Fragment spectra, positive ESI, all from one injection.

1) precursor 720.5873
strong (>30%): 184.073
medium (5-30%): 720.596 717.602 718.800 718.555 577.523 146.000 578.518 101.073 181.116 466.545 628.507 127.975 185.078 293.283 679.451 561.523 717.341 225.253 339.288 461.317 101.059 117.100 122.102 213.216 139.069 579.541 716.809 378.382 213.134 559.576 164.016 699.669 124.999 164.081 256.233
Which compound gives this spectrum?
[M+H]+ of PC O-32:0, C40H82NO7P (rule-based lipid annotation). Only the total of carbons and double bonds is known. Retention 12.7 min.
Peak assignments: m/z 101.059 C5H9O2+ | m/z 124.999 C2H6O4P+ | m/z 146.000 C4H5NO3P+ | m/z 293.283 C20H37O+ | m/z 339.288 C21H39O3+ | m/z 561.523 C37H69O3+ loss of C3H14NO4P | m/z 720.596 precursor

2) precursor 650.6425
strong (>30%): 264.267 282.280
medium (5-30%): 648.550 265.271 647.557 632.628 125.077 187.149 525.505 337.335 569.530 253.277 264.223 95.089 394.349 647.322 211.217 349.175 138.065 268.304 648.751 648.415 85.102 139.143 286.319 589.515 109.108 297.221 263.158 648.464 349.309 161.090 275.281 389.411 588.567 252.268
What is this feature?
Head-group and chain ions give ceramide: Cer 18:1;O2/24:0, C42H83NO3, [M+H]+. Double-bond positions are not determined. Retention 10.8 min.
Peak assignments: m/z 85.102 C6H13+ | m/z 252.268 C17H34N+ | m/z 264.267 C18H34N+ | m/z 282.280 C18H36NO+ | m/z 349.309 C23H41O2+

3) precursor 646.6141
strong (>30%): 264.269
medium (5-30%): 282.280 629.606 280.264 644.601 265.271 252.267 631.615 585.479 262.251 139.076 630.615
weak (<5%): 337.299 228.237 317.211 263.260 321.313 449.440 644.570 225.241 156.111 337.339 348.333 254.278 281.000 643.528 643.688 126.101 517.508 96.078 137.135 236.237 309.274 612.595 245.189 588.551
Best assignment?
[M+H]+ of Cer 18:1;O2/24:2, C42H79NO3 (rule-based lipid annotation). Double-bond positions are not determined. Retention 13.0 min.
Peak assignments: m/z 139.076 C8H11O2+ | m/z 252.267 C17H34N+ | m/z 264.269 C18H34N+ | m/z 280.264 C18H34NO+ | m/z 282.280 C18H36NO+ | m/z 321.313 C22H41O+

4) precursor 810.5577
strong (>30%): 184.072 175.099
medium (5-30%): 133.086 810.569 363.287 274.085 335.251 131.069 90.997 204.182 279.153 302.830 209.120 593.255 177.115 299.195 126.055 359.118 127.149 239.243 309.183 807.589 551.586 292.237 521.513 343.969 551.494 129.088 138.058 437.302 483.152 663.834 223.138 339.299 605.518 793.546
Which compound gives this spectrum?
Unassigned. Retention 7.3 min.

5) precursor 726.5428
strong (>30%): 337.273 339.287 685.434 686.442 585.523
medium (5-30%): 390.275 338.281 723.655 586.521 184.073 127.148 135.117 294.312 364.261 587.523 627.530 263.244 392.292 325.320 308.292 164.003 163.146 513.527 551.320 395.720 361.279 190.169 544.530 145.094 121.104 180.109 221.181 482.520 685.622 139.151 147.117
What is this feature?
Ion formula C41H77NO7P+; adduct and structure open. Class: Glycerophospholipids. Retention 11.3 min.
Peak assignments: m/z 127.148 C9H19+ | m/z 135.117 C10H15+ | m/z 147.117 C11H15+ | m/z 308.292 C20H38NO+ | m/z 337.273 C21H37O3+ | m/z 338.281 C17H41NO3P+ | m/z 339.287 C21H39O3+ | m/z 364.261 C18H39NO4P+ | m/z 390.275 C20H41NO4P+ | m/z 513.527 C36H67N+• | m/z 544.530 C33H70NO4+ loss of C8H7O3P | m/z 585.523 C39H69O3+ loss of C2H8NO4P | m/z 586.521 C38H68NO3+ loss of C3H9O4P | m/z 627.530 C41H71O4+ loss of H6NO3P

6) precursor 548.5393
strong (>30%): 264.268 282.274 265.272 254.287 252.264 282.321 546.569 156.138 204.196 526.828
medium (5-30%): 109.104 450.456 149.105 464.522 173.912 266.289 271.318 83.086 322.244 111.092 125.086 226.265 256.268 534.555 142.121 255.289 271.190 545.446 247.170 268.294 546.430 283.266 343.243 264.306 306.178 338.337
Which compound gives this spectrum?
Head-group and chain ions give ceramide: Cer 18:1;O2/18:0, C36H71NO3, [M+H-H2O]+. Double-bond positions are not determined. Retention 12.0 min.
Peak assignments: m/z 83.086 C6H11+ | m/z 156.138 C9H18NO+ | m/z 204.196 C11H26NO2+ | m/z 264.268 C18H34N+

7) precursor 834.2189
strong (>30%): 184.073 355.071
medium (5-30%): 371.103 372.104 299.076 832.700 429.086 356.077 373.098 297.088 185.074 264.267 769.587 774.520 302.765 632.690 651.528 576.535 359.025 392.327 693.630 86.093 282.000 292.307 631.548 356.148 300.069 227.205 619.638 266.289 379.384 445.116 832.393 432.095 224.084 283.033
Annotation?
No annotation. Retention 11.5 min.

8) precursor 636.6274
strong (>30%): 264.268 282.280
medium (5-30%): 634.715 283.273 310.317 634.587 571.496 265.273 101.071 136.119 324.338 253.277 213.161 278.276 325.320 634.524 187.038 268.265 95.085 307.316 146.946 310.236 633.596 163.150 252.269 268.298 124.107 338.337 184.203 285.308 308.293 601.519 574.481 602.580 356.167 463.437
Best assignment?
Head-group and chain ions give ceramide: Cer 18:1;O2/23:0, C41H81NO3, [M+H]+. Double-bond positions are not determined. Retention 11.9 min.
Peak assignments: m/z 95.085 C7H11+ | m/z 252.269 C17H34N+ | m/z 264.268 C18H34N+ | m/z 268.298 C18H38N+ | m/z 282.280 C18H36NO+ | m/z 308.293 C20H38NO+

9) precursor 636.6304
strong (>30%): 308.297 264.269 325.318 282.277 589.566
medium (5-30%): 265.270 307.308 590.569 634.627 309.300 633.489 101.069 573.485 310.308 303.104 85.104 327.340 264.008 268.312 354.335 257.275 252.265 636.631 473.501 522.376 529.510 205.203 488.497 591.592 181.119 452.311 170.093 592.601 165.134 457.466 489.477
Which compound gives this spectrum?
Head-group and chain ions give ceramide: Cer 18:1;O2/23:0, C41H81NO3, [M+H]+. Double-bond positions are not determined. Retention 11.2 min.
Peak assignments: m/z 264.269 C18H34N+ | m/z 310.308 C20H40NO+ | m/z 354.335 C22H44NO2+ | m/z 592.601 C39H78NO2+ loss of C2H4O | m/z 636.631 precursor

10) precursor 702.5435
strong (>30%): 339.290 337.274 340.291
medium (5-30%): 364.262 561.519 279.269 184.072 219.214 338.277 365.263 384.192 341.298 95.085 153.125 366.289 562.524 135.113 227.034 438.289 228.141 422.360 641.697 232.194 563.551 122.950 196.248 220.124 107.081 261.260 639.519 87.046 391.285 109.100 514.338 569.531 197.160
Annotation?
Ion formula C39H77NO7P+; adduct and structure open. Class: Glycerophospholipids. Retention 12.5 min.
Peak assignments: m/z 95.085 C7H11+ | m/z 109.100 C8H13+ | m/z 279.269 C19H35O+ | m/z 337.274 C21H37O3+ | m/z 339.290 C21H39O3+ | m/z 384.192 C19H31NO5P+ | m/z 422.360 C26H48NO3+

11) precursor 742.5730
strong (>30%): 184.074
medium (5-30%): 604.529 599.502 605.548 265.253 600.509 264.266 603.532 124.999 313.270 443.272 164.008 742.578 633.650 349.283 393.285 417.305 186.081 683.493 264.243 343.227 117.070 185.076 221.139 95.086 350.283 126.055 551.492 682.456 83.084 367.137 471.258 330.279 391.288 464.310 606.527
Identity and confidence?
ether phosphatidylcholine; PC O-34:3; C42H80NO7P; [M+H]+. Only the total of carbons and double bonds is known. Retention 8.0 min.
Peak assignments: m/z 95.086 C7H11+ | m/z 117.070 C9H9+ | m/z 124.999 C2H6O4P+ | m/z 126.055 C6H8NO2+ | m/z 265.253 C18H33O+ | m/z 330.279 C22H36NO+ | m/z 343.227 C22H31O3+ | m/z 464.310 C23H47NO6P+ | m/z 599.502 C39H67O4+ loss of C3H14NO3P | m/z 600.509 C35H71NO4P+ loss of C7H10O3 | m/z 603.532 C39H71O4+ loss of C3H10NO3P | m/z 604.529 C38H70NO4+ loss of C4H11O3P | m/z 605.548 C39H73O4+ loss of C3H8NO3P | m/z 742.578 precursor

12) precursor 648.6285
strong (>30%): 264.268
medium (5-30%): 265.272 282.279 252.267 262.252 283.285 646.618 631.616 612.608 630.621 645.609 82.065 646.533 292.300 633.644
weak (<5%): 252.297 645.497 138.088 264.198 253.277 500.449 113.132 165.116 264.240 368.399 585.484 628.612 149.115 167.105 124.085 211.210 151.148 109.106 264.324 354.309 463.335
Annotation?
Cer 18:1;O2/24:1, C42H81NO3, [M+H]+; ceramide by its class-specific fragments. Double-bond positions are not determined. Retention 12.8 min.
Peak assignments: m/z 82.065 C5H8N+ | m/z 113.132 C8H17+ | m/z 252.267 C17H34N+ | m/z 262.252 C18H32N+ | m/z 264.268 C18H34N+ | m/z 282.279 C18H36NO+ | m/z 292.300 C20H38N+ | m/z 612.608 C42H78NO+ loss of 2 H2O | m/z 630.621 C42H80NO2+ loss of H2O

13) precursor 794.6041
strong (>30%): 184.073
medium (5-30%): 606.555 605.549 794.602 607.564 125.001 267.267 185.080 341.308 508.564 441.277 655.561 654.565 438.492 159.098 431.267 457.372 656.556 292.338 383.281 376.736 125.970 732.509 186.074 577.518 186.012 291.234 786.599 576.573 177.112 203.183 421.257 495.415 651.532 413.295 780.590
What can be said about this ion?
[M+H]+ of PC O-38:5, C46H84NO7P (rule-based lipid annotation). Only the total of carbons and double bonds is known. Retention 8.5 min.
Peak assignments: m/z 185.080 C9H13O4+ | m/z 267.267 C18H35O+ | m/z 441.277 C24H42O5P+ | m/z 495.415 C27H60O5P+ | m/z 576.573 C38H74NO2+ | m/z 577.518 C37H69O4+ | m/z 605.549 C39H73O4+ loss of C7H12NO3P | m/z 606.555 C35H77NO4P+ loss of C11H8O3 | m/z 607.564 C39H75O4+ loss of C7H10NO3P | m/z 780.590 C45H83NO7P+ loss of CH2 | m/z 794.602 precursor

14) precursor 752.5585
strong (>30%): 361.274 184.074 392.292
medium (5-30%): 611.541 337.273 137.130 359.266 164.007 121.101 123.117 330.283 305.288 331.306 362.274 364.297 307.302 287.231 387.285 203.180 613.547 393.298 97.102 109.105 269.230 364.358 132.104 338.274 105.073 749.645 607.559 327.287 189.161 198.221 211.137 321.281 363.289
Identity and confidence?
Ion formula C43H79NO7P+; adduct and structure open. Class: Glycerophospholipids. Retention 11.8 min.
Peak assignments: m/z 97.102 C7H13+ | m/z 121.101 C9H13+ | m/z 123.117 C9H15+ | m/z 198.221 C13H28N+ | m/z 203.180 C15H23+ | m/z 211.137 C15H17N+• | m/z 327.287 C20H39O3+ | m/z 337.273 C21H37O3+ | m/z 361.274 C23H37O3+ | m/z 363.289 C23H39O3+ | m/z 364.358 C24H46NO+ | m/z 392.292 C20H43NO4P+ | m/z 611.541 C41H71O3+ loss of C2H8NO4P

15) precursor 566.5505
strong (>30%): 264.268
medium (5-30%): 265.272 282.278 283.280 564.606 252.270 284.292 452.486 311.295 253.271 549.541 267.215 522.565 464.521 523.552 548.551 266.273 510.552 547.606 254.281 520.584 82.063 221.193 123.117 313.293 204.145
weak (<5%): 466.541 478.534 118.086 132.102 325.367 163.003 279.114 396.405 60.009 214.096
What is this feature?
[M+H]+ of Cer 18:1;O2/18:0, C36H71NO3 (rule-based lipid annotation). Retention 11.9 min.
Peak assignments: m/z 60.009 CH2NO2+ | m/z 118.086 C5H12NO2+ | m/z 123.117 C9H15+ | m/z 132.102 C6H14NO2+ | m/z 252.270 C17H34N+ | m/z 264.268 C18H34N+ | m/z 282.278 C18H36NO+ | m/z 311.295 C20H39O2+ | m/z 464.521 C32H66N+ loss of C4H6O3 | m/z 478.534 C33H68N+ loss of C3H4O3

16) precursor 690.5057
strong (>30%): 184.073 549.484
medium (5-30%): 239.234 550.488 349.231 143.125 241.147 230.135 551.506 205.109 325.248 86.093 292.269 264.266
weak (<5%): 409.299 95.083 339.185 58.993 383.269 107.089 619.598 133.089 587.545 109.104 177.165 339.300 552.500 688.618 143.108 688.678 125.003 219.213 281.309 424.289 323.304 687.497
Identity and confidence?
Ion formula C37H73NO8P+; adduct and structure open. Class: Glycerophospholipids. Retention 9.2 min.
Peak assignments: m/z 177.165 C13H21+ | m/z 325.248 C16H38O4P+ | m/z 383.269 C22H40O3P+ | m/z 549.484 C35H65O4+ loss of C2H8NO4P | m/z 551.506 C35H67O4+ loss of C2H6NO4P | m/z 552.500 C34H66NO4+ loss of C3H7O4P

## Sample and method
Acquired on: maXis
Study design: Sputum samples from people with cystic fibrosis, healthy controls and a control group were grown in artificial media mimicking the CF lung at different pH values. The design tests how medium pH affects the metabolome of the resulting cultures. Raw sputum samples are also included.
Run type: blank
Dataset: WinCF pH Experiments
Keywords: cystic fibrosis
Repository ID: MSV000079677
